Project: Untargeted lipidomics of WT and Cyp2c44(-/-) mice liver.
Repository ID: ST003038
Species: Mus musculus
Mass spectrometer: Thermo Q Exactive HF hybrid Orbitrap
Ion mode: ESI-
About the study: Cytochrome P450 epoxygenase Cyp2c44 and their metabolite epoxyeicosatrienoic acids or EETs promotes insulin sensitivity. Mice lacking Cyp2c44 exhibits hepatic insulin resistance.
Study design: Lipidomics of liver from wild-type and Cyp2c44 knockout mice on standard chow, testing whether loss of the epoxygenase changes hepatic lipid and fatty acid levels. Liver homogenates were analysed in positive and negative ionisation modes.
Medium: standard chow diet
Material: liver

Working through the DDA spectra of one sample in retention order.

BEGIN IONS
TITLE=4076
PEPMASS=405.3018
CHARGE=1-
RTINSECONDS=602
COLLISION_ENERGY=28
57.0348 24
59.0141 29
107.0499 23
125.0612 120 C7H9O2-
149.0611 313 C9H9O2-
167.0715 44 C9H11O3-
220.1118 22
255.2332 999 C16H31O2-
256.2354 61
300.9515 46
345.2802 82 C23H37O2- (loss of C2H4O2)
405.2981 47 C25H41O4- (precursor)
END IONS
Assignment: Ion formula C25H41O4-; adduct and structure open. Estimated probability 0.99.

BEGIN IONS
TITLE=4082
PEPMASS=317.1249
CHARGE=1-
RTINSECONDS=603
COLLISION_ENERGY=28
57.0349 487 C3H5O-
59.0138 226 C2H3O2-
64.0903 248
87.0087 999 C3H3O3-
99.0453 548 C5H7O2-
143.0719 366 C7H11O3-
207.1035 260 C12H15O3-
237.1454 280
271.1186 779 C13H19O6- (loss of CH2O2)
300.9478 777
300.9888 611
END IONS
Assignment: Ion formula C14H21O8-; adduct and structure open. Estimated probability 0.99.

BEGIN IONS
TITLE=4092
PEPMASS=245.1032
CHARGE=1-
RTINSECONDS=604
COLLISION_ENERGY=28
57.0346 167 C3H5O-
59.0140 337 C2H3O2-
72.1038 158
87.0088 999 C3H3O3-
120.9157 167
131.0045 158
160.1808 174
183.1025 320 C10H15O3- (loss of CH2O3)
185.0828 371 C9H13O4- (loss of C2H4O2)
201.1142 211 C10H17O4- (loss of CO2)
245.1034 820 C11H17O6- (precursor)
END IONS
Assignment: Ion formula C11H17O6-; adduct and structure open. Estimated probability 1.00.

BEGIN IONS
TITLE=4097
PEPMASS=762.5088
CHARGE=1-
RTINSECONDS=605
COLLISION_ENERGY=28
76.0359 121
143.9414 108
217.2188 229
229.9624 119
255.2341 774 C16H31O2-
283.2426 155 C21H31-
300.9545 165
327.2337 508 C22H31O2-
727.0030 128
762.5103 999 C43H73NO8P- (precursor)
END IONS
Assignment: C43H73NO8P-; most likely C43H74NO8P as [M-H]-. No structure assigned. Likely class: Glycerophospholipids. Estimated probability 0.94.

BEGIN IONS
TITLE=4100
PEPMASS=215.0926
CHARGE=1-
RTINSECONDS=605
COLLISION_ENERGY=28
57.0348 132 C3H5O-
59.0141 238 C2H3O2-
71.0131 98 C3H3O2-
73.0289 105 C3H5O2-
80.9649 253
97.0663 126 C6H9O-
105.9721 79
106.9811 335
111.0456 101 C6H7O2-
113.0615 129 C6H9O2-
125.0977 216 C8H13O- (loss of C2H2O4)
127.0766 131 C7H11O2- (loss of C3H4O3)
136.0504 84
144.0087 89
153.0926 196 C9H13O2- (loss of CH2O3)
153.1288 296
171.1032 629 C9H15O3- (loss of CO2)
197.1187 337
210.9900 81
215.0926 999 C10H15O5- (precursor)
END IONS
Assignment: Ion formula C10H15O5-; adduct and structure open. Estimated probability 1.00.

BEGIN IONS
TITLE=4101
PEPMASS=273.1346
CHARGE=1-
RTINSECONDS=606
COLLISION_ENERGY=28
59.0140 463 C2H3O2-
73.0290 93 C3H5O2-
77.9830 80
87.0088 999 C3H3O3-
97.0659 156 C6H9O-
99.0453 161 C5H7O2-
113.0613 119 C6H9O2-
185.0820 105 C9H13O4- (loss of C4H8O2)
213.0773 336 C10H13O5- (loss of C3H8O)
217.2234 169
273.1343 823 C13H21O6- (precursor)
END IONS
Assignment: Ion formula C13H21O6-; adduct and structure open. Estimated probability 1.00.

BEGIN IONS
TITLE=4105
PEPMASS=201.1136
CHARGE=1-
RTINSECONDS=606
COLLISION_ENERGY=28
59.0140 205 C2H3O2-
83.0500 78 C5H7O-
87.0089 559 C3H3O3-
103.0039 79 C3H3O4- (loss of C7H14)
113.0609 182 C6H9O2- (loss of C4H8O2)
139.0766 67 C8H11O2- (loss of C2H6O2)
139.1130 597 C9H15O- (loss of CH2O3)
157.0870 138 C8H13O3- (loss of C2H4O)
164.8356 153
183.1027 125 C10H15O3- (loss of H2O)
201.1123 999 C10H17O4- (precursor)
END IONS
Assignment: Ion formula C10H17O4-; adduct and structure open. Estimated probability 1.00.

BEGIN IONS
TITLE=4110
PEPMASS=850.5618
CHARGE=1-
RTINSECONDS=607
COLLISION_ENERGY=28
102.0162 78
168.0437 174 C4H11NO4P-
217.2210 172
255.2334 783 C16H31O2-
283.2424 213 C21H31-
327.2316 341 C15H36O5P-
496.7671 106
790.5440 999
791.5458 220
821.3425 88
850.5540 128 C47H81NO10P- (precursor)
END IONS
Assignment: Level 3: PC 16:0_22:6 | C46H80NO8P | [M+HCOO]-. Double-bond positions are not determined.

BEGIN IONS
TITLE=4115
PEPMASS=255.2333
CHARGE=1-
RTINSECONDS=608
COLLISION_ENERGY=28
57.0346 23 C3H5O-
59.0140 30 C2H3O2-
87.0088 26
120.9091 19
211.1709 27 C13H23O2- (loss of C3H8)
238.2219 17
255.2330 999 C16H31O2- (precursor)
END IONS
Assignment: Ion formula C16H31O2-; adduct and structure open. Likely class: Fatty Acyls. May be an in-source fragment. Estimated probability 0.99.

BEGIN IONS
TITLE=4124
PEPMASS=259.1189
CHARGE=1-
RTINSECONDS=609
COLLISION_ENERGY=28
57.0348 149 C3H5O-
59.0140 518 C2H3O2-
73.0284 153
87.0088 598 C3H3O3-
99.0457 205 C5H7O2-
143.0705 162
150.8362 113
155.1055 146
215.0557 259 C9H11O6- (loss of C3H8)
259.1182 999 C12H19O6- (precursor)
END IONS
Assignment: Ion formula C12H19O6-; adduct and structure open. Estimated probability 1.00.

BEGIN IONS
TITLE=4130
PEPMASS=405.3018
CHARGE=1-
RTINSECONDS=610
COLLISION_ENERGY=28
59.0137 48 C2H3O2-
87.0088 62 C3H3O3-
125.0615 109 C7H9O2-
133.1043 48
149.0610 314 C9H9O2-
215.0977 51
215.7877 72
215.8084 74
255.2329 999 C16H31O2-
345.2801 111 C23H37O2- (loss of C2H4O2)
END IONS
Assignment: Ion formula C25H41O4-; adduct and structure open. Estimated probability 0.99.

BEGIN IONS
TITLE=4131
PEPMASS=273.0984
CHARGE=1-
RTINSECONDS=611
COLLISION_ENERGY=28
57.0346 162 C3H5O-
59.0142 649 C2H3O2-
87.0089 999 C3H3O3-
97.0657 183 C6H9O-
113.0612 128 C6H9O2-
125.0613 111 C7H9O2-
146.9680 105
213.0767 255 C10H13O5- (loss of C2H4O2)
273.0983 331 C12H17O7- (precursor)
END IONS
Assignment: Ion formula C12H17O7-; adduct and structure open. Estimated probability 0.99.

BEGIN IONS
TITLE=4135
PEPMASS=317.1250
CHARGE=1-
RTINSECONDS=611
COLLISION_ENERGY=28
57.0347 489 C3H5O-
59.0140 716 C2H3O2-
68.9674 495
87.0087 868 C3H3O3-
97.0660 429 C6H9O-
99.0453 740 C5H7O2-
143.0719 509 C7H11O3-
182.0547 373
217.2229 777
271.1180 999 C13H19O6- (loss of CH2O2)
300.9630 619
END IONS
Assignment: Ion formula C14H21O8-; adduct and structure open. Estimated probability 0.94.

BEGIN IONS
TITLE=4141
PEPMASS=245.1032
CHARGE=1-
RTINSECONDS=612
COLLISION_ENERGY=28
59.0140 409 C2H3O2-
73.0291 146 C3H5O2-
87.0090 985 C3H3O3-
113.0609 155 C6H9O2-
143.0715 151 C7H11O3-
179.9891 149
180.9896 400
183.1025 192 C10H15O3- (loss of CH2O3)
185.0811 278
201.1131 204 C10H17O4- (loss of CO2)
216.1631 266
242.8019 150
245.1021 999 C11H17O6- (precursor)
END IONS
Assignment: Ion formula C11H17O6-; adduct and structure open. Estimated probability 1.00.

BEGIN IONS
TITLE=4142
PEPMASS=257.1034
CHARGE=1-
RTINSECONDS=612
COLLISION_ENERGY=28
57.0347 371 C3H5O-
59.0141 628 C2H3O2-
83.0497 205 C5H7O-
87.0087 772 C3H3O3-
99.0451 227 C5H7O2-
137.0605 309 C8H9O2-
139.0767 317 C8H11O2-
148.8630 177
153.0926 330 C9H13O2-
155.0719 353 C8H11O3-
195.1755 426
197.0821 356 C10H13O4- (loss of C2H4O2)
199.1349 210
217.2076 241
239.0909 250
239.1655 382
257.1031 999 C12H17O6- (precursor)
END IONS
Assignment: Ion formula C12H17O6-; adduct and structure open. Estimated probability 0.99.

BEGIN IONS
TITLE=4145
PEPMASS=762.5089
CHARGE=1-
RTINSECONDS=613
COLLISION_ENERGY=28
55.0606 46
59.0141 69 C2H3O2-
70.0635 54
78.9586 102 O3P-
140.0123 127 C2H7NO4P-
156.0078 59 C2H7NO5P-
196.0385 80 C5H11NO5P-
217.2245 93
255.2328 999 C16H31O2-
283.2436 155 C21H31-
296.9826 48
327.2344 414 C22H31O2-
356.9372 58
452.2785 70 C21H43NO7P-
497.5405 61
583.8622 55
762.5104 578 C43H73NO8P- (precursor)
END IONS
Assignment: phosphatidylethanolamine; PE 16:0_22:6; C43H74NO8P; [M-H]-. Double-bond positions are not determined.

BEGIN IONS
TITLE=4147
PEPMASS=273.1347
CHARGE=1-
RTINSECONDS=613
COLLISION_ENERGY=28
53.9350 87
57.0346 104 C3H5O-
59.0141 653 C2H3O2-
83.9618 90
87.0089 748 C3H3O3-
97.0663 161 C6H9O-
99.0453 115 C5H7O2-
185.0820 190 C9H13O4- (loss of C4H8O2)
213.0766 188 C10H13O5- (loss of C3H8O)
224.8001 97
253.0101 93
273.1344 999 C13H21O6- (precursor)
END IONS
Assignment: Ion formula C13H21O6-; adduct and structure open. Estimated probability 1.00.

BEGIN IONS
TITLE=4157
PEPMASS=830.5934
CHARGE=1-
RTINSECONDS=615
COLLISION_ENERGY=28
64.9647 66
66.0016 67
78.9586 77 O3P-
106.1234 83
160.9550 86
168.0434 132 C4H11NO4P-
279.2337 999 C18H31O2-
280.2353 89
283.2641 461 C18H35O2-
300.9483 229
420.9301 76
489.0550 72
555.5047 73
770.5701 516 C43H81NO8P- (loss of C2H4O2)
771.6386 165
786.2397 84
830.5857 152 C45H85NO10P- (precursor)
END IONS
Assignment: Head-group and chain ions give phosphatidylcholine: PC 18:0_18:2, C44H84NO8P, [M+HCOO]-.
